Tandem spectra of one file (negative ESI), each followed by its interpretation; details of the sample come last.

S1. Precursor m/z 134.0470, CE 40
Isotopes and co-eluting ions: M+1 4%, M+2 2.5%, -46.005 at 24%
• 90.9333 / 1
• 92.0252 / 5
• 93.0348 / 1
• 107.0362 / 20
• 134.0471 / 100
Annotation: The ion is C5H4N5-. Confidence 1.00. It comes off at 14.7 min.
Peak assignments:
  m/z 134.0471 C5H4N5- precursor
  m/z 107.0362 C4H3N4- (loss of HCN)
  m/z 92.0252 C4H2N3- (loss of CH2N2)

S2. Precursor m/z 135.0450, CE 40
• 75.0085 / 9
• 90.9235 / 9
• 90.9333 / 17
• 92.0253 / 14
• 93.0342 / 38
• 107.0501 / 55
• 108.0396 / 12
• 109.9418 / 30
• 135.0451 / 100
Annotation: Likely formula C8H8O2 ([M-H]-, ion C8H7O2-). Likely class: Benzene and substituted derivatives. Confidence 1.00. It comes off at 14.9 min.
Peak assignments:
  m/z 135.0451 C8H7O2- precursor
  m/z 107.0501 C7H7O- (loss of CO)
  m/z 93.0342 C6H5O- (loss of C2H2O)
Chance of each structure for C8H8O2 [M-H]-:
  Phenylacetic acid, O=C(O)Cc1ccccc1, p=14%
  2-Hydroxyacetophenone, O=C(CO)c1ccccc1, p=14%
  2'-Hydroxyacetophenone, CC(=O)c1ccccc1O, p=6%
  3-Hydroxyacetophenone, CC(=O)c1cccc(O)c1, p=4%
  Methyl benzoate, COC(=O)c1ccccc1, p=3%
  none of these, p=59%

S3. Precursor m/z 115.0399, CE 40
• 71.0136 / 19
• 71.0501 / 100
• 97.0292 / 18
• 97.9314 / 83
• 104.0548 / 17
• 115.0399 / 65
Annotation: Likely formula C5H8O3 ([M-H]-, ion C5H7O3-). Confidence 0.91. It comes off at 14.8 min.
Peak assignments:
  m/z 115.0399 C5H7O3- precursor
  m/z 97.0292 C5H5O2- (loss of H2O)
  m/z 71.0501 C4H7O- (loss of CO2)
  m/z 71.0136 C3H3O2- (loss of C2H4O)
Chance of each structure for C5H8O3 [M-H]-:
  5-oxopentanoate, O=CCCCC(=O)O, p=30%
  3-Oxopentanoic acid, CCC(=O)CC(=O)O, p=6%
  2-Oxopentanoic acid, CCCC(=O)C(=O)O, p=5%
  none of these, p=59%

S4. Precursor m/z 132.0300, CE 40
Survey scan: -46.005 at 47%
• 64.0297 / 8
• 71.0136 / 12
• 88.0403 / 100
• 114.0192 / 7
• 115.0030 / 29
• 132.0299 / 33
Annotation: The ion is C4H6NO4-. Likely class: Carboxylic acids and derivatives. Confidence 1.00. It comes off at 15.0 min.
Peak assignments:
  m/z 132.0299 C4H6NO4- precursor
  m/z 115.0030 C4H3O4- (loss of NH3)
  m/z 114.0192 C4H4NO3- (loss of H2O)
  m/z 88.0403 C3H6NO2- (loss of CO2)
  m/z 71.0136 C3H3O2- (loss of CH3NO2)

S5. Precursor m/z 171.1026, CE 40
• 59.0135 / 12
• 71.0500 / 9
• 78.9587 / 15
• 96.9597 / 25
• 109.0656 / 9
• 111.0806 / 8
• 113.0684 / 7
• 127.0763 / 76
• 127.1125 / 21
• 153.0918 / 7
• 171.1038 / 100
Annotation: The ion is C9H15O3-. Confidence 0.99. It comes off at 15.0 min.
Peak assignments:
  m/z 171.1038 C9H15O3- precursor
  m/z 153.0918 C9H13O2- (loss of H2O)
  m/z 127.1125 C8H15O- (loss of CO2)
  m/z 127.0763 C7H11O2- (loss of C2H4O)
  m/z 111.0806 C7H11O- (loss of C2H4O2)
  m/z 109.0656 C7H9O- (loss of C2H6O2)
  m/z 71.0500 C4H7O-
  m/z 59.0135 C2H3O2-

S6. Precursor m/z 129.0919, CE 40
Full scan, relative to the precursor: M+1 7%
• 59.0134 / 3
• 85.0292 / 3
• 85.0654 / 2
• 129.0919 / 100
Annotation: Likely formula C7H14O2 ([M-H]-, ion C7H13O2-). Confidence 0.98. It comes off at 14.8 min.
Peak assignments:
  m/z 129.0919 C7H13O2- precursor
  m/z 85.0654 C5H9O- (loss of C2H4O)
  m/z 85.0292 C4H5O2- (loss of C3H8)
  m/z 59.0134 C2H3O2- (loss of C5H10)
Chance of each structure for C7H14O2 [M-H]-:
  3,4-dimethyl valeric acid, CC(C)C(C)CC(=O)O, p=12%
  CCCC(C)CC(=O)O, p=3%
  none of these, p=85%

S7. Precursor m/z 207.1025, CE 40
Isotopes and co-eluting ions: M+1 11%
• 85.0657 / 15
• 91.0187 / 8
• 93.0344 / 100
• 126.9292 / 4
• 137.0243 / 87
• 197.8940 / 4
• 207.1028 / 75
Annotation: Likely formula C12H16O3 ([M-H]-, ion C12H15O3-). Confidence 1.00. It comes off at 14.7 min.
Peak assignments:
  m/z 207.1028 C12H15O3- precursor
  m/z 137.0243 C7H5O3- (loss of C5H10)
  m/z 93.0344 C6H5O-
  m/z 85.0657 C5H9O-
Chance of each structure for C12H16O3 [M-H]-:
  Isoamyl salicylate, CC(C)CCOC(=O)c1ccccc1O, p=32%
  Amyl salicylate, CCCCCOC(=O)c1ccccc1O, p=21%
  2-methylbutyl 2-hydroxybenzoate, CCC(C)COC(=O)c1ccccc1O, p=4%
  none of these, p=43%

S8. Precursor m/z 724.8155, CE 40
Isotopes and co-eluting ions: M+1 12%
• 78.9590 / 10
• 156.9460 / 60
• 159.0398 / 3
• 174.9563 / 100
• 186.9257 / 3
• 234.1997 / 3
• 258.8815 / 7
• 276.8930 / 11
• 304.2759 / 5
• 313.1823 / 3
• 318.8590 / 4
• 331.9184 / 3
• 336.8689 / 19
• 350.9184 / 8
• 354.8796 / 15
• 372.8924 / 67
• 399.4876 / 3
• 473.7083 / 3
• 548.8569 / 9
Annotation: Unknown. It comes off at 15.0 min.

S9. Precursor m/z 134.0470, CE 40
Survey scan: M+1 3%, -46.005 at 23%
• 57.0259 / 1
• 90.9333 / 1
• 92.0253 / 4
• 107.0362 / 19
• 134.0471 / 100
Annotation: The ion is C5H4N5-. Confidence 1.00. It comes off at 14.9 min.
Peak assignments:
  m/z 134.0471 C5H4N5- precursor
  m/z 107.0362 C4H3N4- (loss of HCN)
  m/z 92.0253 C4H2N3- (loss of CH2N2)

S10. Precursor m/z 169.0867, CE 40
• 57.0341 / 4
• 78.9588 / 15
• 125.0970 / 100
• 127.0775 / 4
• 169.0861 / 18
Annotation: Likely formula C9H14O3 ([M-H]-, ion C9H13O3-). Confidence 0.93. It comes off at 14.9 min.
Peak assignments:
  m/z 169.0861 C9H13O3- precursor
  m/z 125.0970 C8H13O- (loss of CO2)

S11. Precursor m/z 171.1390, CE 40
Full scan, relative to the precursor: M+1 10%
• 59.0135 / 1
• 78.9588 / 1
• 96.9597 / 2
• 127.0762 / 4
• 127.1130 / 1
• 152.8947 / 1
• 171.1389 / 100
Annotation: Likely formula C10H20O2 ([M-H]-, ion C10H19O2-). Confidence 0.99. It comes off at 14.9 min.
Peak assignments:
  m/z 171.1389 C10H19O2- precursor
  m/z 127.1130 C8H15O- (loss of C2H4O)
  m/z 127.0762 C7H11O2- (loss of C3H8)
  m/z 59.0135 C2H3O2-

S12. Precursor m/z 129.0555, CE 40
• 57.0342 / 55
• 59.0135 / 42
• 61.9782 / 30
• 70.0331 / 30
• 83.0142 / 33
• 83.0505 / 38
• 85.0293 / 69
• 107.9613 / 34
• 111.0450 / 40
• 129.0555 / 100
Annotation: The ion is C6H9O3-. Confidence 1.00. It comes off at 14.7 min.
Peak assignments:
  m/z 129.0555 C6H9O3- precursor
  m/z 111.0450 C6H7O2- (loss of H2O)
  m/z 85.0293 C4H5O2- (loss of C2H4O)
  m/z 83.0505 C5H7O- (loss of CH2O2)
  m/z 83.0142 C4H3O2- (loss of C2H6O)
  m/z 59.0135 C2H3O2- (loss of C4H6O)
  m/z 57.0342 C3H5O- (loss of C3H4O2)

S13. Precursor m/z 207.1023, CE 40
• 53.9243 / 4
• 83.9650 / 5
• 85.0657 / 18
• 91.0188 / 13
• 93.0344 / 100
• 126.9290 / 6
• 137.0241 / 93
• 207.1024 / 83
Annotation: Likely formula C12H16O3 ([M-H]-, ion C12H15O3-). Confidence 1.00. It comes off at 14.9 min.
Peak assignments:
  m/z 207.1024 C12H15O3- precursor
  m/z 137.0241 C7H5O3- (loss of C5H10)
  m/z 93.0344 C6H5O-
  m/z 85.0657 C5H9O-
Chance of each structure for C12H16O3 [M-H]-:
  Isoamyl salicylate, CC(C)CCOC(=O)c1ccccc1O, p=32%
  Amyl salicylate, CCCCCOC(=O)c1ccccc1O, p=21%
  2-methylbutyl 2-hydroxybenzoate, CCC(C)COC(=O)c1ccccc1O, p=4%
  none of these, p=43%

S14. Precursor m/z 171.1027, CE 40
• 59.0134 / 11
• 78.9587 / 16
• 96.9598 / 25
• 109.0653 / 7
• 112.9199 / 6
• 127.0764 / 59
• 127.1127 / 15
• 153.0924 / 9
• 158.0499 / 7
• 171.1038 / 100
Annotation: The ion is C9H15O3-. Confidence 0.99. It comes off at 14.7 min.
Peak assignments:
  m/z 171.1038 C9H15O3- precursor
  m/z 153.0924 C9H13O2- (loss of H2O)
  m/z 127.1127 C8H15O- (loss of CO2)
  m/z 127.0764 C7H11O2- (loss of C2H4O)
  m/z 109.0653 C7H9O- (loss of C2H6O2)
  m/z 59.0134 C2H3O2-

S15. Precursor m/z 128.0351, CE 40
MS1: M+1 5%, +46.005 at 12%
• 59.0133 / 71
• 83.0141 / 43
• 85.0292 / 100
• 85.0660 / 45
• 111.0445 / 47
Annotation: The ion is C5H6NO3-. Confidence 1.00. It comes off at 14.8 min.
Peak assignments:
  m/z 85.0292 C4H5O2- (loss of HNCO)
  m/z 83.0141 C4H3O2- (loss of CH3NO)
  m/z 59.0133 C2H3O2- (loss of C3H3NO)

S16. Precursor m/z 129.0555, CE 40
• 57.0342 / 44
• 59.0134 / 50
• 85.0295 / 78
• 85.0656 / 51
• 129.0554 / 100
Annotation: The ion is C6H9O3-. Confidence 1.00. It comes off at 14.9 min.
Peak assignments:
  m/z 129.0554 C6H9O3- precursor
  m/z 85.0656 C5H9O- (loss of CO2)
  m/z 85.0295 C4H5O2- (loss of C2H4O)
  m/z 59.0134 C2H3O2- (loss of C4H6O)
  m/z 57.0342 C3H5O- (loss of C3H4O2)

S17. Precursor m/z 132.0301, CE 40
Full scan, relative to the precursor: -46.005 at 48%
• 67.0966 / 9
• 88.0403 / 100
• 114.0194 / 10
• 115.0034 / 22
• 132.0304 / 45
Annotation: The ion is C4H6NO4-. Likely class: Carboxylic acids and derivatives. Confidence 1.00. It comes off at 14.8 min.
Peak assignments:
  m/z 132.0304 C4H6NO4- precursor
  m/z 115.0034 C4H3O4- (loss of NH3)
  m/z 114.0194 C4H4NO3- (loss of H2O)
  m/z 88.0403 C3H6NO2- (loss of CO2)

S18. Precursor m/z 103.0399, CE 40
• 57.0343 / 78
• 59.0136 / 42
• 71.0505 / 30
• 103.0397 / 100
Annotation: The ion is C4H7O3-. Confidence 1.00. It comes off at 14.9 min.
Peak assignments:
  m/z 103.0397 C4H7O3- precursor
  m/z 59.0136 C2H3O2- (loss of C2H4O)
  m/z 57.0343 C3H5O- (loss of CH2O2)

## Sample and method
Acquired on: Thermo Q Exactive HF-X Orbitrap
Sample metadata: method: data-dependent MS/MS, negative mode; run type: pooled QC; material: Brain; chromatography: HILIC; SeQuant ZIC- pHILIC (150 x 2.1mm,5um)
Study: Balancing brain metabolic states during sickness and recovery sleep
